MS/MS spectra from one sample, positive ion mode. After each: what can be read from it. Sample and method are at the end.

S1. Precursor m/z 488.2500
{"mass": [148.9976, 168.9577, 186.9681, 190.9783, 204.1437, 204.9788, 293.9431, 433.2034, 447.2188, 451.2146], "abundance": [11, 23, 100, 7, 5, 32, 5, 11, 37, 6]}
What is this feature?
Not annotated. Retention time: 468 s.

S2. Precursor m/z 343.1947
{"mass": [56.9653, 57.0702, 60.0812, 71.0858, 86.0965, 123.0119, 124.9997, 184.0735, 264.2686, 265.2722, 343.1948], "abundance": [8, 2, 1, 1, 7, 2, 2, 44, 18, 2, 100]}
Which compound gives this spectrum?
Unassigned. Retention time: 468 s.

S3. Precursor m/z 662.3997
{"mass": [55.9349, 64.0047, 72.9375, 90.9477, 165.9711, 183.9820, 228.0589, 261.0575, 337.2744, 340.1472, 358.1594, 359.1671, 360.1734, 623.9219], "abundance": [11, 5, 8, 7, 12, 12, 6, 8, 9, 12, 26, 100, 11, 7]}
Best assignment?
Unknown. Retention time: 469 s.

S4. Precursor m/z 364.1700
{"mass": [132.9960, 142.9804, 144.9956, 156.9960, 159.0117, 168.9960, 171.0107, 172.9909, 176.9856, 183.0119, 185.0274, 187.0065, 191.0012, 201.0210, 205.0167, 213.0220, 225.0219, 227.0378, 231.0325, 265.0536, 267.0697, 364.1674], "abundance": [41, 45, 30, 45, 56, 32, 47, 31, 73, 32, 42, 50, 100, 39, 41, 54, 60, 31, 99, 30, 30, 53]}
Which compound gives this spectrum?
Unknown. Retention time: 469 s.

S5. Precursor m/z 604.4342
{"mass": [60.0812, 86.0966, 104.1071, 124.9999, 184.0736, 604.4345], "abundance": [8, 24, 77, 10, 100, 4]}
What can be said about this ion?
Level 3: LPC 24:2 | C32H62NO7P | [M+H]+. The chain is known only by its carbons and double bonds. Retention time: 469 s.
Peaks: 60.0812: C3H10N+ | 86.0966: C5H12N+ | 104.1071: C5H14NO+ | 124.9999: C2H6O4P+ | 184.0736: C5H15NO4P+ | 604.4345: precursor

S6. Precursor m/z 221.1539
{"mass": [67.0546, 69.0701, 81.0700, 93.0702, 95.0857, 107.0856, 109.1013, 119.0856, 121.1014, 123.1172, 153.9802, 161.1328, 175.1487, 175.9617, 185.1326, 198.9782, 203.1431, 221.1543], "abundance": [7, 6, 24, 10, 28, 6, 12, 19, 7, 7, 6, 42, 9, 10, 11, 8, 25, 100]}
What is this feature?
Likely formula C14H20O2 ([M+H]+, ion C14H21O2+). Retention time: 470 s.
Peaks: 67.0546: C5H7+ | 69.0701: C5H9+ | 81.0700: C6H9+ | 93.0702: C7H9+ | 95.0857: C7H11+ | 107.0856: C8H11+ | 109.1013: C8H13+ | 119.0856: C9H11+ | 121.1014: C9H13+ | 123.1172: C9H15+ | 161.1328: C12H17+ | 175.1487: C13H19+ | 185.1326: C14H17+ | 203.1431: C14H19O+ | 221.1543: precursor

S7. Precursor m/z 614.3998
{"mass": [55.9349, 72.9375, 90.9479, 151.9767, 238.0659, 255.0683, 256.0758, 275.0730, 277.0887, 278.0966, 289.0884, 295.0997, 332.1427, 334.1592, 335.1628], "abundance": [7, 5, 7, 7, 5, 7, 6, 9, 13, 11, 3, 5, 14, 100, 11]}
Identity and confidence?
No confident match or formula. Retention time: 472 s.

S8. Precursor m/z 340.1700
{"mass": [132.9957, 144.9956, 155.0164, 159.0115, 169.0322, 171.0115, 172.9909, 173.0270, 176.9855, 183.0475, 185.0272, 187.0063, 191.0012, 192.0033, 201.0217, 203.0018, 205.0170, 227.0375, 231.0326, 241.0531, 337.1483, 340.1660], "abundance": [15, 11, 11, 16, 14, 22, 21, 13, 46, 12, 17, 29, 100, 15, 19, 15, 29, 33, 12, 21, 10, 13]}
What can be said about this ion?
Unknown. Retention time: 473 s.

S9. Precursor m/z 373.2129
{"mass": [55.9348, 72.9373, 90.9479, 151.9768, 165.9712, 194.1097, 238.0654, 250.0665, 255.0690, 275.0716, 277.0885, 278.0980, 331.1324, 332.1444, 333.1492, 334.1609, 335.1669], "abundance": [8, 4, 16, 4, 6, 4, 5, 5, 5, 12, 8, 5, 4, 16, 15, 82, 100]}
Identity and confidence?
No confident match or formula. Retention time: 474 s.

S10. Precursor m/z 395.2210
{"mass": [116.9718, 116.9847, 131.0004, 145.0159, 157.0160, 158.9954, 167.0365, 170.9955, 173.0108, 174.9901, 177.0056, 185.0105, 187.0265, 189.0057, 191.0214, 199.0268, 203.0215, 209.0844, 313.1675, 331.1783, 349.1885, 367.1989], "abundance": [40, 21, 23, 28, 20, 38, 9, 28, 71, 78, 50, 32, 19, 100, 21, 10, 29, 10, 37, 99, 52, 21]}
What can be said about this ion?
No confident match or formula. Retention time: 491 s.

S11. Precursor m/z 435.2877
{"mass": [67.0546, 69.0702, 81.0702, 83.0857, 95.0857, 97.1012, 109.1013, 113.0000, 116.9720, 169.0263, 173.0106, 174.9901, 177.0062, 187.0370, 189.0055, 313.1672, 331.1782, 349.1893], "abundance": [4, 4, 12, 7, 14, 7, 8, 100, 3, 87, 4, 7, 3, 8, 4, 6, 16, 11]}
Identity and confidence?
Likely formula C22H43O6P ([M+H]+, ion C22H44O6P+). Retention time: 493 s.
Candidates for C22H43O6P [M+H]+, with the chance of each: CCCCCCCCC=CCCCCCCC=COCC(O)COP(=O)(O)OC (in silico), p=0.15 | none of these, p=0.85
Peaks: 81.0702: C6H9+ | 83.0857: C6H11+ | 95.0857: C7H11+ | 97.1012: C7H13+ | 109.1013: C8H13+ | 113.0000: CH6O4P+ | 169.0263: C4H10O5P+ | 187.0370: C4H12O6P+

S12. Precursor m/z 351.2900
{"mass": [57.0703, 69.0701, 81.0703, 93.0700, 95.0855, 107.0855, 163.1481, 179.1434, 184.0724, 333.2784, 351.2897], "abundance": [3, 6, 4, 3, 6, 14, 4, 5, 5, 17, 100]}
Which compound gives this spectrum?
Precursor ion composition C22H39O3+; no structure assigned. Retention time: 509 s.
Peaks: 57.0703: C4H9+ | 69.0701: C5H9+ | 81.0703: C6H9+ | 93.0700: C7H9+ | 95.0855: C7H11+ | 107.0855: C8H11+ | 163.1481: C12H19+ | 179.1434: C12H19O+ | 333.2784: C22H37O2+ | 351.2897: precursor

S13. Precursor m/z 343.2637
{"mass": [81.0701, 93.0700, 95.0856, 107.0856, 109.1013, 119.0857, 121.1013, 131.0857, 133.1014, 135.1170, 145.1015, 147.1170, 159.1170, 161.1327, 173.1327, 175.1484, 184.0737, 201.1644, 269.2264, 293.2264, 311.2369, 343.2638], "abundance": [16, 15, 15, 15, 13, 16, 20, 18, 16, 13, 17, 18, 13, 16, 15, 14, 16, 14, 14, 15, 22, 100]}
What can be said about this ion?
Level 4: C23H34O2 | [M+H]+. Retention time: 514 s.
Peaks: 81.0701: C6H9+ | 93.0700: C7H9+ | 95.0856: C7H11+ | 107.0856: C8H11+ | 109.1013: C8H13+ | 119.0857: C9H11+ | 121.1013: C9H13+ | 131.0857: C10H11+ | 133.1014: C10H13+ | 135.1170: C10H15+ | 145.1015: C11H13+ | 147.1170: C11H15+ | 159.1170: C12H15+ | 161.1327: C12H17+ | 173.1327: C13H17+ | 175.1484: C13H19+ | 201.1644: C15H21+ | 269.2264: C20H29+ | 293.2264: C22H29+ | 311.2369: C22H31O+ | 343.2638: precursor

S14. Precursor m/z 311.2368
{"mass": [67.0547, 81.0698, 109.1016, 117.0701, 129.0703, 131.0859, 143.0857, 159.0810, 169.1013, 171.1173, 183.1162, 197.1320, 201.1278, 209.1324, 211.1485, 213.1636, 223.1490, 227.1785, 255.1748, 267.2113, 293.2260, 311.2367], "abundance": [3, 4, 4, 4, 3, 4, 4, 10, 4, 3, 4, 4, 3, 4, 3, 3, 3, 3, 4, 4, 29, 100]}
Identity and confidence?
Composition C22H31O+; not identified further. May be an in-source fragment. Retention time: 514 s.
Peaks: 67.0547: C5H7+ | 81.0698: C6H9+ | 109.1016: C8H13+ | 117.0701: C9H9+ | 129.0703: C10H9+ | 131.0859: C10H11+ | 143.0857: C11H11+ | 159.0810: C11H11O+ | 169.1013: C13H13+ | 171.1173: C13H15+ | 183.1162: C14H15+ | 197.1320: C15H17+ | 201.1278: C14H17O+ | 209.1324: C16H17+ | 211.1485: C16H19+ | 213.1636: C16H21+ | 223.1490: C17H19+ | 255.1748: C18H23O+ | 267.2113: C20H27+ | 293.2260: C22H29+ | 311.2367: precursor

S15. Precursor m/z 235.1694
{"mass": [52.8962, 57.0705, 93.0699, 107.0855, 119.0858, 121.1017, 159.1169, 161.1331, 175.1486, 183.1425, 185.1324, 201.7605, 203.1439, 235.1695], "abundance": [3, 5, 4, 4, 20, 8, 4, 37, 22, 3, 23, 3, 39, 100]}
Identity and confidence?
Composition C15H23O2+; not identified further. Retention time: 522 s.
Peaks: 57.0705: C4H9+ | 93.0699: C7H9+ | 107.0855: C8H11+ | 119.0858: C9H11+ | 121.1017: C9H13+ | 159.1169: C12H15+ | 161.1331: C12H17+ | 175.1486: C13H19+ | 185.1324: C14H17+ | 203.1439: C14H19O+ | 235.1695: precursor

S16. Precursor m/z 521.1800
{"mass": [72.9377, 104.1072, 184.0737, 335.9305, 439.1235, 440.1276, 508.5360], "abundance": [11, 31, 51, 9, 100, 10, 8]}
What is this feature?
Unknown. Retention time: 529 s.

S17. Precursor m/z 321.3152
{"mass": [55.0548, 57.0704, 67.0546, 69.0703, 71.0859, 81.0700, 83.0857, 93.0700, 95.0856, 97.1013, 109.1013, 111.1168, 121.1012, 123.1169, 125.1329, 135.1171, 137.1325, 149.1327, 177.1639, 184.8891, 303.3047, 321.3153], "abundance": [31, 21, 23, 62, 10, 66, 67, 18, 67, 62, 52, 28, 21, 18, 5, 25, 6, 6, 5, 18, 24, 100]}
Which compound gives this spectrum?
Composition C22H41O+; not identified further. Likely class: Fatty Acyls. Retention time: 540 s.
Peaks: 55.0548: C4H7+ | 57.0704: C4H9+ | 67.0546: C5H7+ | 69.0703: C5H9+ | 71.0859: C5H11+ | 81.0700: C6H9+ | 83.0857: C6H11+ | 93.0700: C7H9+ | 95.0856: C7H11+ | 97.1013: C7H13+ | 109.1013: C8H13+ | 111.1168: C8H15+ | 121.1012: C9H13+ | 123.1169: C9H15+ | 125.1329: C9H17+ | 135.1171: C10H15+ | 137.1325: C10H17+ | 149.1327: C11H17+ | 177.1639: C13H21+ | 303.3047: C22H39+ | 321.3153: precursor

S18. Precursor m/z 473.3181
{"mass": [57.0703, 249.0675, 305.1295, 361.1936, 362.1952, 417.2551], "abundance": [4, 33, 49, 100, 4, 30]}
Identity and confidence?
Likely formula C29H45O3P ([M+H]+, ion C29H46O3P+). Likely class: Benzene and substituted derivatives. Retention time: 542 s.
Candidates for C29H45O3P [M+H]+, with the chance of each: CC(C)(C)c1ccc(OP(C)(=O)Oc2ccc(C(C)(C)C)cc2C(C)(C)C)c(C(C)(C)C)c1, p=0.25 | bis(2,4-ditert-butylphenyl) methyl phosphite, COP(Oc1ccc(C(C)(C)C)cc1C(C)(C)C)Oc1ccc(C(C)(C)C)cc1C(C)(C)C, p=0.14 | Cc1cc(C(C)(C)C)c(OP(O)Oc2ccc(C(C)(C)C)cc2C(C)(C)C)c(C(C)(C)C)c1, p=0.11 | none of these, p=0.50
Peaks: 57.0703: C4H9+ | 249.0675: C13H14O3P+ | 305.1295: C17H22O3P+ | 361.1936: C21H30O3P+ | 417.2551: C25H38O3P+

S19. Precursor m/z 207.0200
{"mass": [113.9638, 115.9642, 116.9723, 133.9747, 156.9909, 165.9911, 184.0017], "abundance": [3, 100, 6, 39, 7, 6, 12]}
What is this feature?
No confident match or formula. Retention time: 556 s.

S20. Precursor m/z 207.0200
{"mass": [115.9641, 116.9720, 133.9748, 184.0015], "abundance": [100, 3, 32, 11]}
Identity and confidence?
No annotation. Retention time: 653 s.

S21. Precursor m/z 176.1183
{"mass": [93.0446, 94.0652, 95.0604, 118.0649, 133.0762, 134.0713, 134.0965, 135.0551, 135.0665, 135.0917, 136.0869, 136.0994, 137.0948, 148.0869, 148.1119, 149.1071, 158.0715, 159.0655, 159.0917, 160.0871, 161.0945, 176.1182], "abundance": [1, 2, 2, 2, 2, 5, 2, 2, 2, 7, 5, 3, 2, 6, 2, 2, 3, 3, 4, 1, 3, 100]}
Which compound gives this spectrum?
Composition C10H14N3+; not identified further. Retention time: 705 s.
Peaks: 93.0446: C5H5N2+ | 94.0652: C6H8N+ | 95.0604: C5H7N2+ | 118.0649: C8H8N+ | 133.0762: C8H9N2+ | 134.0713: C7H8N3+ | 134.0965: C9H12N+ | 135.0917: C8H11N2+ | 136.0869: C7H10N3+ | 136.0994: C8H12N2+• | 137.0948: C7H11N3+• | 148.0869: C8H10N3+ | 149.1071: C9H13N2+ | 159.0917: C10H11N2+ | 160.0871: C9H10N3+ | 161.0945: C9H11N3+• | 176.1182: precursor

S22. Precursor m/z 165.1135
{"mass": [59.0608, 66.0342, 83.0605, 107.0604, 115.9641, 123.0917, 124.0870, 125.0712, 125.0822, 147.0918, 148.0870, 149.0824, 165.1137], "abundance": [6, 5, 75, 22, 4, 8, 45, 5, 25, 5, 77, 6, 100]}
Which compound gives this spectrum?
Composition C8H13N4+; not identified further. Retention time: 706 s.
Peaks: 59.0608: C2H7N2+ | 66.0342: C4H4N+ | 83.0605: C4H7N2+ | 107.0604: C6H7N2+ | 123.0917: C7H11N2+ | 124.0870: C6H10N3+ | 125.0822: C5H9N4+ | 148.0870: C8H10N3+ | 149.0824: C7H9N4+ | 165.1137: precursor

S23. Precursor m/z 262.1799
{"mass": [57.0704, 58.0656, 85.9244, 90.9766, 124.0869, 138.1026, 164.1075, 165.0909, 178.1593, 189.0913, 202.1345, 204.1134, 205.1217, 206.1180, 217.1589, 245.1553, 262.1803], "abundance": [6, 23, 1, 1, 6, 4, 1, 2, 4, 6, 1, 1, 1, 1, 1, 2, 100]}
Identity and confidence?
Composition C16H24NO2+; not identified further. Retention time: 707 s.
Peaks: 57.0704: C4H9+ | 58.0656: C3H8N+ | 164.1075: C10H14NO+ | 165.0909: C10H13O2+ | 178.1593: C12H20N+ | 189.0913: C12H13O2+ | 205.1217: C13H17O2+ | 206.1180: C12H16NO2+ | 262.1803: precursor

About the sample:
Species: Mus musculus
Mass spectrometer: Q Exactive
Preparation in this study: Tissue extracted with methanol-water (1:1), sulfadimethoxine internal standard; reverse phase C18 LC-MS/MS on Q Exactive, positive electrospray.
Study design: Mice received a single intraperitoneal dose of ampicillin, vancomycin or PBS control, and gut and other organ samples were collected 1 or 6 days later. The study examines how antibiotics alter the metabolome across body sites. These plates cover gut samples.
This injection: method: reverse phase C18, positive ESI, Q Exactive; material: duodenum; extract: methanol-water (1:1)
Data set: ABX 3D Mouse Plates 1-16
